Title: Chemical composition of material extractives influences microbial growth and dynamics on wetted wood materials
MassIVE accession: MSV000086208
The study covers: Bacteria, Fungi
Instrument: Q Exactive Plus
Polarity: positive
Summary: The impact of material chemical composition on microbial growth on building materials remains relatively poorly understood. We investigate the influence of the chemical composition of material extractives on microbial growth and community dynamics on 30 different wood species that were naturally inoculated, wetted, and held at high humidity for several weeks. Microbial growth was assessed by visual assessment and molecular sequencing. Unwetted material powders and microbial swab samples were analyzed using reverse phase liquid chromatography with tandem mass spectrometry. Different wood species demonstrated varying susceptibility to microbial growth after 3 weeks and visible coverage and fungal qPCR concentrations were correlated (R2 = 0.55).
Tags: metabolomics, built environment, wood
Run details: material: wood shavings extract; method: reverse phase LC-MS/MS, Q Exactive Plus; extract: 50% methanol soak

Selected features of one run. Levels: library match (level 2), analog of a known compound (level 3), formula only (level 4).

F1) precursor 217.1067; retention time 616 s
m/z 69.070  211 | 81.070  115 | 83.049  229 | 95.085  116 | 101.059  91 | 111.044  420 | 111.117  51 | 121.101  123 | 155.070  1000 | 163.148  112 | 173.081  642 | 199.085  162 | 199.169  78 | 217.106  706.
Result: The ion is C10H17O5+.
Fragment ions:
  69.070: C5H9+
  81.070: C6H9+
  83.049: C5H7O+
  95.085: C7H11+
  101.059: C5H9O2+
  111.044: C6H7O2+
  111.117: C8H15+
  121.101: C9H13+ (loss of CH4O5)
  155.070: C8H11O3+ (loss of C2H6O2)
  173.081: C8H13O4+ (loss of C2H4O)
  217.106: C10H17O5+ precursor

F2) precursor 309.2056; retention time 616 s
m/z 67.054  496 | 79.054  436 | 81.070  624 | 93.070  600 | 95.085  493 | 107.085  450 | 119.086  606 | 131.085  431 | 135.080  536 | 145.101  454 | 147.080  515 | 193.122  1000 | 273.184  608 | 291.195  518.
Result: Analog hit: FA 18:2;O3 | [M+H-H2O]+ | delta -2.0157 | -H2. That gives C18H29O4+. Treat the relationship as a lead only.
Fragment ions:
  67.054: C5H7+
  79.054: C6H7+
  81.070: C6H9+
  93.070: C7H9+
  95.085: C7H11+
  107.085: C8H11+
  119.086: C9H11+
  131.085: C10H11+
  135.080: C9H11O+
  145.101: C11H13+
  147.080: C10H11O+
  193.122: C12H17O2+
  273.184: C18H25O2+ (loss of 2 H2O)
  291.195: C18H27O3+ (loss of H2O)

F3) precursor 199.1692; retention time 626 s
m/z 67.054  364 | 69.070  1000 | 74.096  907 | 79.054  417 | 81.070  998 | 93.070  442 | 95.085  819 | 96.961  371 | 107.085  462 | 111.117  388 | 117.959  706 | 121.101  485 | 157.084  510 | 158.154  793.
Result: Ion C12H23O2+, likely [M+H]+ of C12H22O2; structure open.
Fragment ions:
  67.054: C5H7+
  69.070: C5H9+
  79.054: C6H7+
  81.070: C6H9+
  93.070: C7H9+
  95.085: C7H11+
  107.085: C8H11+ (loss of C4H12O2)
  111.117: C8H15+ (loss of C4H8O2)
  121.101: C9H13+ (loss of C3H10O2)

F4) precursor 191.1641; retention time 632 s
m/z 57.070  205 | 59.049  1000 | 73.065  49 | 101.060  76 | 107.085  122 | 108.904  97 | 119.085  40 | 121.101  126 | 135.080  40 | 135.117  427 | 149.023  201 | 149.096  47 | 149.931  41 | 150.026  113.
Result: Ion C10H23O3+, likely [M+H]+ of C10H22O3; structure open. Class: Organooxygen compounds.
Fragment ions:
  57.070: C4H9+
  59.049: C3H7O+
  73.065: C4H9O+
  101.060: C5H9O2+ (loss of C5H14O)
  107.085: C8H11+ (loss of C2H12O3)
  121.101: C9H13+ (loss of CH10O3)
Candidates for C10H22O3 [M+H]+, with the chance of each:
  1-(1-butoxypropan-2-yloxy)propan-2-ol, CCCCOCC(C)OCC(C)O, p=17%
  3-(3-butoxypropoxy)propan-1-ol, CCCCOCCCOCCCO (in silico), p=3%
  other, p=80%

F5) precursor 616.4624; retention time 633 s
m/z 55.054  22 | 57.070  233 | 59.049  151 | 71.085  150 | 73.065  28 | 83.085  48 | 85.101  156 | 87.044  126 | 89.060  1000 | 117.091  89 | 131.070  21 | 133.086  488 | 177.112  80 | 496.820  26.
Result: Ion C30H66NO11+, likely [M+NH4]+ of C30H62O11; structure open.
Fragment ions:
  57.070: C4H9+
  59.049: C3H7O+
  71.085: C5H11+
  83.085: C6H11+
  85.101: C6H13+
  87.044: C4H7O2+
  89.060: C4H9O2+
  117.091: C6H13O2+
  133.086: C6H13O3+
  177.112: C8H17O4+
Candidates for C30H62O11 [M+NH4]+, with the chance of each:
  CCCCCCCCCCOCCOCCOCCOCCOCCOCCOCCOCCOCCOCCO, p=46%
  other, p=54%

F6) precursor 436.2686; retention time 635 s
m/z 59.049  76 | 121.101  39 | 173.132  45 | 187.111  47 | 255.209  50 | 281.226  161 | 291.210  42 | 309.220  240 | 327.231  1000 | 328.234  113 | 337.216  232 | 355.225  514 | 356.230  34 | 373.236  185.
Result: Ion C24H38NO6+, likely [M+NH4]+ of C24H34O6; structure open.
Fragment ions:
  59.049: C3H7O+
  173.132: C13H17+
  187.111: C13H15O+
  255.209: C19H27+
  281.226: C21H29+
  291.210: C22H27+
  309.220: C22H29O+
  327.231: C22H31O2+
  337.216: C23H29O2+ (loss of CH9NO4)
  355.225: C23H31O3+ (loss of CH7NO3)
  373.236: C23H33O4+ (loss of CH5NO2)
Candidates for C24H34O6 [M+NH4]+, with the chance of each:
  CC(C)C1=CC23CCC4C(C)(C(=O)O)CCCC4(C)C2CC1C(C(=O)O)C3C(=O)O, p=41%
  CC(C)C1=CC23CCC4C(C)(C(=O)O)CCCC4(C)C2CC1C(OC=O)C3C(=O)O, p=11%
  CC(C)C12C=C3C(CC4C(C)(C(=O)O)CCCC4(C)C3CC1)C(C(=O)O)C2C(=O)O, p=7%
  CC(C)C1=CC23CCC4C(C)(C(=O)O)CCCC4(C)C2CC1C(OC=O)C3OC=O, p=4%
  O=C(O)C1(CCCCCc2cc(O)c(O)cc2CCCCCC2(C(=O)O)CC2)CC1, p=3%
  other, p=34%

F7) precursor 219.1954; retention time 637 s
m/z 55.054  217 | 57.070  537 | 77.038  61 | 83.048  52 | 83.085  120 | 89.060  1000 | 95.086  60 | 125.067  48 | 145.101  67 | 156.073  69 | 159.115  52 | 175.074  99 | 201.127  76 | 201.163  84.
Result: Ion C12H27O3+, likely [M+H]+ of C12H26O3; structure open. Class: Organooxygen compounds.
Fragment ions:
  55.054: C4H7+
  57.070: C4H9+
  83.048: C5H7O+
  83.085: C6H11+
  95.086: C7H11+

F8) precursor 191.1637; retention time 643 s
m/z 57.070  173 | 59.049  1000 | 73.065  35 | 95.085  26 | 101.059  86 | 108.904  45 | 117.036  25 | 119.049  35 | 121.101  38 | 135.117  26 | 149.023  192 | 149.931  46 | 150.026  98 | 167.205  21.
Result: Ion C10H23O3+, likely [M+H]+ of C10H22O3; structure open.
Fragment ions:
  57.070: C4H9+
  59.049: C3H7O+
  101.059: C5H9O2+ (loss of C5H14O)
Candidates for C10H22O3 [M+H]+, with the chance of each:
  1-(1-butoxypropan-2-yloxy)propan-2-ol, CCCCOCC(C)OCC(C)O, p=17%
  3-(3-butoxypropoxy)propan-1-ol, CCCCOCCCOCCCO (in silico), p=3%
  other, p=80%

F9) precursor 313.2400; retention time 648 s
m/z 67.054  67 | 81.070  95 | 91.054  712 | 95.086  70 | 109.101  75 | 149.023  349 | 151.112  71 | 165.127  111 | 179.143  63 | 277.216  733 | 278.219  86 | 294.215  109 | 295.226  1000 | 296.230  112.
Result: The ion is C18H33O4+.
Fragment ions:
  67.054: C5H7+
  81.070: C6H9+
  91.054: C7H7+
  95.086: C7H11+
  109.101: C8H13+
  151.112: C10H15O+
  165.127: C11H17O+
  179.143: C12H19O+
  277.216: C18H29O2+ (loss of 2 H2O)
  295.226: C18H31O3+ (loss of H2O)

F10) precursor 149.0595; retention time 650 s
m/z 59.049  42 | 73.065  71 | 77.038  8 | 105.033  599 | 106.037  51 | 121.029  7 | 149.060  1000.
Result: The ion is C9H9O2+.
Fragment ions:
  105.033: C7H5O+ (loss of C2H4O)
  149.060: C9H9O2+ precursor
Candidates, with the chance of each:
  2-Hydroxyethyl benzoate, O=C(OCCO)c1ccccc1 as [M+H-H2O]+, p=18%
  Vinyl benzoate, C=COC(=O)c1ccccc1 as [M+H]+, p=5%
  Cinnamic acid, O=C(O)C=Cc1ccccc1 as [M+H]+, p=4%
  other, p=73%

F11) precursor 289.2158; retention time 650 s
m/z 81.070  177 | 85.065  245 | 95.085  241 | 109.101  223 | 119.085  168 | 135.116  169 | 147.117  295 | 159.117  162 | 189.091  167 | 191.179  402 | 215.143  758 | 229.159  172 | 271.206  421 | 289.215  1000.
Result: The ion is C19H29O2+.
Fragment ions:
  81.070: C6H9+
  85.065: C5H9O+
  95.085: C7H11+
  109.101: C8H13+
  119.085: C9H11+
  135.116: C10H15+
  147.117: C11H15+
  159.117: C12H15+
  189.091: C12H13O2+
  191.179: C14H23+ (loss of C5H6O2)
  215.143: C15H19O+ (loss of C4H10O)
  229.159: C16H21O+ (loss of C3H8O)
  271.206: C19H27O+ (loss of H2O)
  289.215: C19H29O2+ precursor

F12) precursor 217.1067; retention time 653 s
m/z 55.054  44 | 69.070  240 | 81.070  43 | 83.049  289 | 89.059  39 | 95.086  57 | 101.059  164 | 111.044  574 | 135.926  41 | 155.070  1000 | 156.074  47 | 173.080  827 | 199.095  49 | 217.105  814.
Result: The ion is C10H17O5+.
Fragment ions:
  55.054: C4H7+
  69.070: C5H9+
  81.070: C6H9+
  83.049: C5H7O+
  95.086: C7H11+
  101.059: C5H9O2+
  111.044: C6H7O2+
  155.070: C8H11O3+ (loss of C2H6O2)
  173.080: C8H13O4+ (loss of C2H4O)
  199.095: C10H15O4+ (loss of H2O)
  217.105: C10H17O5+ precursor

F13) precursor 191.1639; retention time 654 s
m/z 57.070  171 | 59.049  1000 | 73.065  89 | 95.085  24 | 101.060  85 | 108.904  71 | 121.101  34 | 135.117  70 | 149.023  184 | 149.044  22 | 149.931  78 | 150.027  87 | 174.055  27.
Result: Ion C10H23O3+, likely [M+H]+ of C10H22O3; structure open.
Fragment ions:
  57.070: C4H9+
  59.049: C3H7O+
  73.065: C4H9O+
  101.060: C5H9O2+ (loss of C5H14O)
Candidates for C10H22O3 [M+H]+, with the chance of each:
  1-(1-butoxypropan-2-yloxy)propan-2-ol, CCCCOCC(C)OCC(C)O, p=17%
  3-(3-butoxypropoxy)propan-1-ol, CCCCOCCCOCCCO (in silico), p=3%
  other, p=80%

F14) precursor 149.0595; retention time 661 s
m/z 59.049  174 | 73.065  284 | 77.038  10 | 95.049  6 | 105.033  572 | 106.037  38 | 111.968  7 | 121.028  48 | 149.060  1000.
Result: The ion is C9H9O2+.
Fragment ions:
  105.033: C7H5O+ (loss of C2H4O)
  121.028: C7H5O2+ (loss of C2H4)
  149.060: C9H9O2+ precursor
Candidates, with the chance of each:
  2-Hydroxyethyl benzoate, O=C(OCCO)c1ccccc1 as [M+H-H2O]+, p=9%
  Vinyl benzoate, C=COC(=O)c1ccccc1 as [M+H]+, p=5%
  Cinnamic acid, O=C(O)C=Cc1ccccc1 as [M+H]+, p=4%
  other, p=82%

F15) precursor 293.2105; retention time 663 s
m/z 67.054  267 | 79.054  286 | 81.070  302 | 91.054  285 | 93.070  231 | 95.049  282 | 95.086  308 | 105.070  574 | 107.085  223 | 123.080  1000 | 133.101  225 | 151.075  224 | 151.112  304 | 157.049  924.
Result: The ion is C18H29O3+.
Fragment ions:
  67.054: C5H7+
  79.054: C6H7+
  81.070: C6H9+
  91.054: C7H7+
  93.070: C7H9+
  95.049: C6H7O+
  95.086: C7H11+
  105.070: C8H9+
  107.085: C8H11+
  123.080: C8H11O+
  133.101: C10H13+
  151.075: C9H11O2+
  151.112: C10H15O+

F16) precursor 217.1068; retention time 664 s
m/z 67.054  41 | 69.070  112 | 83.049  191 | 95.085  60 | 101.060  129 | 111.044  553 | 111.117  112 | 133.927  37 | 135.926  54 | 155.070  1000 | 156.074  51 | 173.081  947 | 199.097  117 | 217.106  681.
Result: The ion is C10H17O5+.
Fragment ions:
  67.054: C5H7+
  69.070: C5H9+
  83.049: C5H7O+
  95.085: C7H11+
  101.060: C5H9O2+
  111.044: C6H7O2+
  111.117: C8H15+
  155.070: C8H11O3+ (loss of C2H6O2)
  173.081: C8H13O4+ (loss of C2H4O)
  199.097: C10H15O4+ (loss of H2O)
  217.106: C10H17O5+ precursor

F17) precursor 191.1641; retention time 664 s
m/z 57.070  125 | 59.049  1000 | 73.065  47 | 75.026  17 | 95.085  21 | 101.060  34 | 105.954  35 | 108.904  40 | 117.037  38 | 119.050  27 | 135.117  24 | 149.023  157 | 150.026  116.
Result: Ion C10H23O3+, likely [M+H]+ of C10H22O3; structure open.
Fragment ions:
  57.070: C4H9+
  59.049: C3H7O+
  73.065: C4H9O+
Candidates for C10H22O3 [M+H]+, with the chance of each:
  1-(1-butoxypropan-2-yloxy)propan-2-ol, CCCCOCC(C)OCC(C)O, p=17%
  3-(3-butoxypropoxy)propan-1-ol, CCCCOCCCOCCCO (in silico), p=3%
  other, p=80%

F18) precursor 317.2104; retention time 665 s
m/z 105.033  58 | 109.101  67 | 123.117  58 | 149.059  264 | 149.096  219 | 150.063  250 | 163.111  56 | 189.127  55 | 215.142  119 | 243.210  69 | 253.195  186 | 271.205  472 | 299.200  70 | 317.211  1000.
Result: Ion C20H29O3+, likely [M+H]+ of C20H28O3; structure open.
Fragment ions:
  105.033: C7H5O+
  109.101: C8H13+
  123.117: C9H15+
  149.059: C9H9O2+
  149.096: C10H13O+
  163.111: C11H15O+
  189.127: C13H17O+
  215.142: C15H19O+
  243.210: C18H27+ (loss of C2H2O3)
  253.195: C19H25+ (loss of CH2O2 + H2O)
  271.205: C19H27O+ (loss of CH2O2)
  299.200: C20H27O2+ (loss of H2O)
  317.211: C20H29O3+ precursor
Candidates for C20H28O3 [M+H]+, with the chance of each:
  7-oxo-13-epi-pimara-8,15-dien-18-oic acid, C=CC1(C)CCC2=C(C1)C(=O)CC1C(C)(C(=O)O)CCCC21C, p=17%
  C=CC1(C)CCC2=C(CCC3C(C)(C(=O)O)CCCC23C)C1=O, p=9%
  Abiesadine e, CC(C)C1=CCC2C(=C1)C(=O)CC1C(C)(C(=O)O)CCCC21C, p=4%
  other, p=70%

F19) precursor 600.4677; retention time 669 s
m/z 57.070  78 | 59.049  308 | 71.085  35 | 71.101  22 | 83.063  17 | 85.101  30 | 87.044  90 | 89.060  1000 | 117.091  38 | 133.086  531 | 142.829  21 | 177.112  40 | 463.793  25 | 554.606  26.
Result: Tentative: Polidocanol (C30H62O10, [M+NH4]+), CCCCCCCCCCCCOCCOCCOCCOCCOCCOCCOCCOCCOCCO, or a close isomer. Chain, branch and double-bond positions are not determined.
Fragment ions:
  57.070: C4H9+
  71.085: C5H11+
  85.101: C6H13+
  89.060: C4H9O2+
  117.091: C6H13O2+
  133.086: C6H13O3+
  177.112: C8H17O4+

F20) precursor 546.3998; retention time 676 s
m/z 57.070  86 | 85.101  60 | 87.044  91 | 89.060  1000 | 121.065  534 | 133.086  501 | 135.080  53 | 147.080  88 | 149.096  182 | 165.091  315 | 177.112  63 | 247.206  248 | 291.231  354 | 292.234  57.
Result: Ion C29H56NO8+, likely [M+NH4]+ of C29H52O8; structure open.
Fragment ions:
  57.070: C4H9+
  85.101: C6H13+
  87.044: C4H7O2+
  121.065: C8H9O+
  135.080: C9H11O+
  147.080: C10H11O+
  149.096: C10H13O+
  165.091: C10H13O2+
  247.206: C17H27O+
  291.231: C19H31O2+
Candidates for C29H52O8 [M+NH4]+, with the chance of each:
  CCCCCCCCCc1ccc(OCCOCCOCCOCCOCCOCCOCCO)cc1, p=49%
  CCCCCCC(C)(C)c1ccc(OCCOCCOCCOCCOCCOCCOCCO)cc1, p=6%
  CCC(C)CCC(CC)c1ccc(OCCOCCOCCOCCOCCOCCOCCO)cc1, p=5%
  CC(C)CCCCCCc1ccc(OCCOCCOCCOCCOCCOCCOCCO)cc1, p=3%
  other, p=37%

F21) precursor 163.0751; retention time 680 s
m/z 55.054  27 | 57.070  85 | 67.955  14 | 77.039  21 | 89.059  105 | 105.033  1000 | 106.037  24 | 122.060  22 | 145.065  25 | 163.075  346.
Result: The ion is C10H11O2+. May be an in-source fragment.
Fragment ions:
  105.033: C7H5O+ (loss of C3H6O)
  163.075: C10H11O2+ precursor

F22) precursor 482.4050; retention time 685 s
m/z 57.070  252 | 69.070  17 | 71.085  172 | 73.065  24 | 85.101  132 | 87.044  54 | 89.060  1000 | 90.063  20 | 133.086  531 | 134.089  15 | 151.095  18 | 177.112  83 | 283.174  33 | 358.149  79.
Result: Ion C25H56NO7+, likely [M+NH4]+ of C25H52O7; structure open.
Fragment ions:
  57.070: C4H9+
  71.085: C5H11+
  85.101: C6H13+
  87.044: C4H7O2+
Candidates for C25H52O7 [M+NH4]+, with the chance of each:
  CCCCCCCCCCCCCOCCOCCOCCOCCOCCOCCO, p=30%
  CC(C)CCCCCCCCCCOCCOCCOCCOCCOCCOCCO, p=11%
  other, p=59%

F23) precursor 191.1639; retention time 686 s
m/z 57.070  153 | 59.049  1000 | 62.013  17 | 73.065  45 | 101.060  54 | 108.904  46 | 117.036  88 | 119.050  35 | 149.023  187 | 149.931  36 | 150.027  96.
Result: Ion C10H23O3+, likely [M+H]+ of C10H22O3; structure open.
Fragment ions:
  57.070: C4H9+
  59.049: C3H7O+
  73.065: C4H9O+
  101.060: C5H9O2+ (loss of C5H14O)
Candidates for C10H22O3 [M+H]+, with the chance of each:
  1-(1-butoxypropan-2-yloxy)propan-2-ol, CCCCOCC(C)OCC(C)O, p=17%
  3-(3-butoxypropoxy)propan-1-ol, CCCCOCCCOCCCO (in silico), p=3%
  other, p=80%

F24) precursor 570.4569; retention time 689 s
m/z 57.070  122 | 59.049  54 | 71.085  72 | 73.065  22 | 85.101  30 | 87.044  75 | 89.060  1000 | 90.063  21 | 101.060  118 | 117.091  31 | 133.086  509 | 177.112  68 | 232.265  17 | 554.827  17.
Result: Ion C29H64NO9+, likely [M+NH4]+ of C29H60O9; structure open. Class: Organooxygen compounds.
Fragment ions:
  57.070: C4H9+
  59.049: C3H7O+
  71.085: C5H11+
  87.044: C4H7O2+
  89.060: C4H9O2+
  101.060: C5H9O2+
  133.086: C6H13O3+
  177.112: C8H17O4+
Candidates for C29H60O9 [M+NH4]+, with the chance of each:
  CCCCCCCCCCCC(C)OCCOCCOCCOCCOCCOCCOCCOCCO, p=26%
  CCCCCCCCCCCCCOCCOCCOCCOCCOCCOCCOCCOCCO, p=14%
  CCCCCCCCCCC(CC)OCCOCCOCCOCCOCCOCCOCCOCCO (in silico), p=4%
  CCCCCCC(CCCCCC)OCCOCCOCCOCCOCCOCCOCCOCCO (in silico), p=3%
  other, p=53%

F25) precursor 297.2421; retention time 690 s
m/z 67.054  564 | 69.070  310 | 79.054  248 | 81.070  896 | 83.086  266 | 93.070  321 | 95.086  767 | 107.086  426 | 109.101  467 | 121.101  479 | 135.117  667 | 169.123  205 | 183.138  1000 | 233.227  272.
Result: The ion is C18H33O3+.
Fragment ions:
  67.054: C5H7+
  69.070: C5H9+
  79.054: C6H7+
  81.070: C6H9+
  83.086: C6H11+
  93.070: C7H9+
  95.086: C7H11+
  107.086: C8H11+
  109.101: C8H13+
  121.101: C9H13+
  135.117: C10H15+
  169.123: C10H17O2+
  183.138: C11H19O2+
  233.227: C17H29+ (loss of CH2O2 + H2O)

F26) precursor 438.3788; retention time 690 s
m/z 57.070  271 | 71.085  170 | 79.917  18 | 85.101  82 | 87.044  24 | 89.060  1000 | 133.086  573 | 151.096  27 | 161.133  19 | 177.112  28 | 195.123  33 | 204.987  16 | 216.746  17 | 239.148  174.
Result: Ion C23H52NO6+, likely [M+NH4]+ of C23H48O6; structure open.
Fragment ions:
  57.070: C4H9+
  71.085: C5H11+
  85.101: C6H13+
  239.148: C10H23O6+
Candidates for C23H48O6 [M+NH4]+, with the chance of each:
  2-[2-[2-[2-(2-tridecoxyethoxy)ethoxy]ethoxy]ethoxy]ethanol, CCCCCCCCCCCCCOCCOCCOCCOCCOCCO, p=30%
  CCCCCCCCCCCC(C)OCCOCCOCCOCCOCCO (in silico), p=7%
  other, p=63%

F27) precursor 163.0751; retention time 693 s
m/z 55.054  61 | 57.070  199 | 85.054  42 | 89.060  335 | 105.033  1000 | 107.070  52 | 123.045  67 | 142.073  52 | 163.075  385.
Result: The ion is C10H11O2+.
Fragment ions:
  55.054: C4H7+
  105.033: C7H5O+ (loss of C3H6O)
  123.045: C7H7O2+ (loss of C3H4)
  163.075: C10H11O2+ precursor
Candidates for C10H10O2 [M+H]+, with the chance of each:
  Benzoylacetone, CC(=O)CC(=O)c1ccccc1, p=48%
  Allyl benzoate, C=CCOC(=O)c1ccccc1, p=10%
  other, p=42%

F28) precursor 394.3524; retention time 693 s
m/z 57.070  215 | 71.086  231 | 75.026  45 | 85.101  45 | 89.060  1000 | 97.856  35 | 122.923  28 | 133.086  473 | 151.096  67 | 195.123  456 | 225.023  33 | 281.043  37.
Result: Ion C21H48NO5+, likely [M+NH4]+ of C21H44O5; structure open. Class: Organooxygen compounds.
Fragment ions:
  57.070: C4H9+
  71.086: C5H11+
  85.101: C6H13+
  151.096: C6H15O4+
  195.123: C8H19O5+
Candidates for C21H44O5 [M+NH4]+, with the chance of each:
  2-[2-[2-(2-tridecoxyethoxy)ethoxy]ethoxy]ethanol, CCCCCCCCCCCCCOCCOCCOCCOCCO, p=30%
  2-[2-[2-[2-(11-methyldodecoxy)ethoxy]ethoxy]ethoxy]ethanol, CC(C)CCCCCCCCCCOCCOCCOCCOCCO, p=5%
  other, p=65%

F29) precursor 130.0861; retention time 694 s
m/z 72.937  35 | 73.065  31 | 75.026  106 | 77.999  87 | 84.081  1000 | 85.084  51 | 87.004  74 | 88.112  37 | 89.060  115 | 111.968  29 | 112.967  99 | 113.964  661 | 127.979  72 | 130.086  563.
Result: Ion C6H12NO2+, likely [M+H]+ of C6H11NO2; structure open.
Fragment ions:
  84.081: C5H10N+ (loss of CH2O2)
  89.060: C4H9O2+ (loss of C2H3N)
  130.086: C6H12NO2+ precursor
Candidates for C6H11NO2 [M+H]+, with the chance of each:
  Pipecolic acid, O=C(O)C1CCCCN1, p=11%
  cycloleucine, NC1(C(=O)O)CCCC1, p=4%
  other, p=85%

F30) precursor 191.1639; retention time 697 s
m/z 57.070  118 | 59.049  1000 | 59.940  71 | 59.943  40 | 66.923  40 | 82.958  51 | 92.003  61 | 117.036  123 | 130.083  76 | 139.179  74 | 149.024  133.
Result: Ion C10H23O3+, likely [M+H]+ of C10H22O3; structure open. Class: Organooxygen compounds.
Fragment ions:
  57.070: C4H9+
  59.049: C3H7O+
Candidates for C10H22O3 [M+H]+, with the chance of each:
  1-(1-butoxypropan-2-yloxy)propan-2-ol, CCCCOCC(C)OCC(C)O, p=17%
  3-(3-butoxypropoxy)propan-1-ol, CCCCOCCCOCCCO (in silico), p=3%
  other, p=80%
